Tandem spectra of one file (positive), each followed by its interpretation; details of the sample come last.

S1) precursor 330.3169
330.3173 100 precursor
238.2546 14 C16H32N+
239.2617 5
117.0706 1 C9H9+
269.2688 1
91.0548 1
240.2658 1
Assignment: Ion formula probably C23H40N+. Estimated probability 0.80. Eluted at 7.6 min.

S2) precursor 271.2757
240.2334 100 C15H30NO+
271.2758 75 precursor
254.2492 17 C16H32NO+
Assignment: C16H35N2O+; most likely C16H34N2O as [M+H]+. No structure assigned. Estimated probability 0.99. Eluted at 5.8 min.
Chance of each structure for C16H34N2O [M+H]+: N-[3-(methylamino)propyl]dodecanamide, CCCCCCCCCCCC(=O)NCCCNC (8%); N-(3-aminopropyl)-N-methyldodecanamide, CCCCCCCCCCCC(=O)N(C)CCCN (6%); other (86%)

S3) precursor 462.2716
445.2454 100 C22H37O9+
217.1081 24 C10H17O5+
173.0818 23 C8H13O4+
155.0712 16 C8H11O3+
255.1605 14 C14H23O4+
345.1561 11 C16H25O8+
111.0446 9 C6H7O2+
129.0552 9 C6H9O3+
211.1341 7 C12H19O3+
401.2182 5 C20H33O8+
Assignment: C22H40NO9+; most likely C22H36O9 as [M+NH4]+. No structure assigned. Estimated probability 0.82. Eluted at 3.6 min.

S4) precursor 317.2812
256.2286 100 C15H30NO2+
317.2825 41 precursor
238.2171 4
119.1185 4
299.2705 3
271.2060 3
226.2175 2
Assignment: C17H37N2O3+; most likely C17H36N2O3 as [M+H]+. No structure assigned. Estimated probability 0.85. Eluted at 3.4 min.
Chance of each structure for C17H36N2O3 [M+H]+: O=C(CCCCCCCCCCCO)NCCCNCCO (in silico) (8%); CCCCCCCCCC(O)CC(=O)NCCCNCCO (in silico) (7%); other (85%)

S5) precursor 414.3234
271.1548 100 C14H23O5+
121.0654 61 C8H9O+
165.0914 45 C10H13O2+
91.0545 38 C7H7+
133.0860 36
378.2590 29
209.1183 27 C12H17O3+
353.2782 12
90.1262 11
206.9389 11
Assignment: C23H44NO5+; most likely C23H40O5 as [M+NH4]+. No structure assigned. Estimated probability 0.94. Eluted at 7.2 min.
Chance of each structure for C23H40O5 [M+NH4]+: CCCCCCC(C)(C)c1ccc(OCCOCCOCCOCCO)cc1 (18%); other (82%)

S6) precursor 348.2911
348.2909 100 precursor
256.2285 6 C15H30NO2+
91.0547 5 C7H7+
213.1496 2
132.0484 1
256.1930 1
243.0844 1
195.1387 1 C12H19O2+
136.1125 1 C9H14N+
Assignment: C22H38NO2+; most likely C22H38NO2 as [M]+. No structure assigned. Estimated probability 0.90. Eluted at 2.6 min.
Chance of each structure for C22H38NO2 [M]+: C[N+](C)(CCCCCCCCCCCCC(=O)O)Cc1ccccc1 (in silico) (15%); Benzyl-(1-methoxycarbonyl-undecyl)-dimethyl-ammonium, CCCCCCCCCCC(C(=O)OC)[N+](C)(C)Cc1ccccc1 (9%); other (76%)

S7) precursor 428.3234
133.0865 100 C6H13O3+
330.3170 56
177.1129 35 C8H17O4+
173.1543 25 C10H21O2+
411.2969 12 C20H43O8+
129.1278 12 C8H17O+
217.1808 11 C12H25O3+
327.2026 9 C14H31O8+
117.0915 9 C6H13O2+
221.1391 6 C10H21O5+
Assignment: C20H46NO8+; most likely C20H42O8 as [M+NH4]+. No structure assigned. Estimated probability 0.97. Eluted at 3.6 min.
Chance of each structure for C20H42O8 [M+NH4]+: CCCCCCOCCOCCOCCOCCOCCOCCOCCO (51%); CCC(C)CCOCCOCCOCCOCCOCCOCCOCCO (10%); CC(C)(C)CCOCCOCCOCCOCCOCCOCCOCCO (6%); CCCC(C)COCCOCCOCCOCCOCCOCCOCCO (3%); other (30%)

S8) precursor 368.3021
133.0866 100 C6H13O3+
351.2757 39 C18H39O6+
239.1506 36 C10H23O6+
177.1135 24 C8H17O4+
201.1861 15 C12H25O2+
91.0542 10 C7H7+
113.1325 10 C8H17+
157.1583 9
142.9384 9
195.1225 8
Assignment: C18H42NO6+; most likely C18H38O6 as [M+NH4]+. No structure assigned. Class: Organooxygen compounds. Estimated probability 0.97. Eluted at 4.9 min.
Chance of each structure for C18H38O6 [M+NH4]+: 3,6,9,12,15-Pentaoxatricosan-1-ol, CCCCCCCCOCCOCCOCCOCCOCCO (44%); CC(C)CCCCCOCCOCCOCCOCCOCCO (8%); CCCCC(C)CCOCCOCCOCCOCCOCCO (8%); CCC(C)CCCCOCCOCCOCCOCCOCCO (5%); other (35%)

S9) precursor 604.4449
133.0866 100
305.2490 70 C20H33O2+
261.2225 40 C18H29O+
165.0919 33 C10H13O2+
177.1130 24
121.0654 23 C8H9O+
209.1183 16 C12H17O3+
147.0813 11 C10H11O+
604.4539 9
287.2386 7 C20H31O+
Assignment: C32H62NO9+; most likely C32H58O9 as [M+NH4]+. No structure assigned. Estimated probability 0.93. Eluted at 7.1 min.
Chance of each structure for C32H58O9 [M+NH4]+: CCCCCCCCCCc1ccc(OCCOCCOCCOCCOCCOCCOCCOCCO)cc1 (in silico) (7%); CCCCCCCC(C)(C)c1ccc(OCCOCCOCCOCCOCCOCCOCCOCCO)cc1 (in silico) (4%); other (89%)

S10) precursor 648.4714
133.0866 100
305.2489 72 C20H33O2+
261.2226 45 C18H29O+
165.0918 27 C10H13O2+
177.1130 26
121.0653 18 C8H9O+
209.1183 13 C12H17O3+
147.0811 10 C10H11O+
287.2388 8 C20H31O+
131.0709 7 C6H11O3+
Assignment: C34H66NO10+; most likely C34H62O10 as [M+NH4]+. No structure assigned. Estimated probability 0.96. Eluted at 7.0 min.
Chance of each structure for C34H62O10 [M+NH4]+: CCCCCCCCCCc1ccc(OCCOCCOCCOCCOCCOCCOCCOCCOCCO)cc1 (in silico) (15%); other (85%)

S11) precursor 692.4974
133.0866 100 C6H13O3+
305.2490 76 C20H33O2+
261.2228 46 C18H29O+
177.1133 24 C8H17O4+
165.0918 22 C10H13O2+
121.0653 19 C8H9O+
147.0817 11 C10H11O+
131.0710 11 C6H11O3+
209.1178 8 C12H17O3+
287.2389 7 C20H31O+
Assignment: C36H70NO11+; most likely C36H66O11 as [M+NH4]+. No structure assigned. Estimated probability 0.92. Eluted at 6.9 min.
Chance of each structure for C36H66O11 [M+NH4]+: CCCCCCCCCCc1ccc(OCCOCCOCCOCCOCCOCCOCCOCCOCCOCCO)cc1 (in silico) (19%); CCCCCCCCCCc1ccccc1OCCOCCOCCOCCOCCOCCOCCOCCOCCOCCO (4%); other (77%)

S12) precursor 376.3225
376.3225 100 precursor
209.1909 43 C14H25O+
241.2174 17 C15H29O2+
191.1802 5 C14H23+
91.0546 4 C7H7+
97.0652 4 C6H9O+
284.2959 3 C18H38NO+
136.1126 3 C9H14N+
121.1017 2 C9H13+
101.0601 2
Assignment: The ion is C24H42NO2+. Estimated probability 0.93. Eluted at 5.6 min.

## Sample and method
Organism or sample type: Homo sapiens
MS platform: LTQ Orbitrap Velos
Sample: strain: HEK293T; treatment: GFP plasmid; time: 48 h; material: cells
Title: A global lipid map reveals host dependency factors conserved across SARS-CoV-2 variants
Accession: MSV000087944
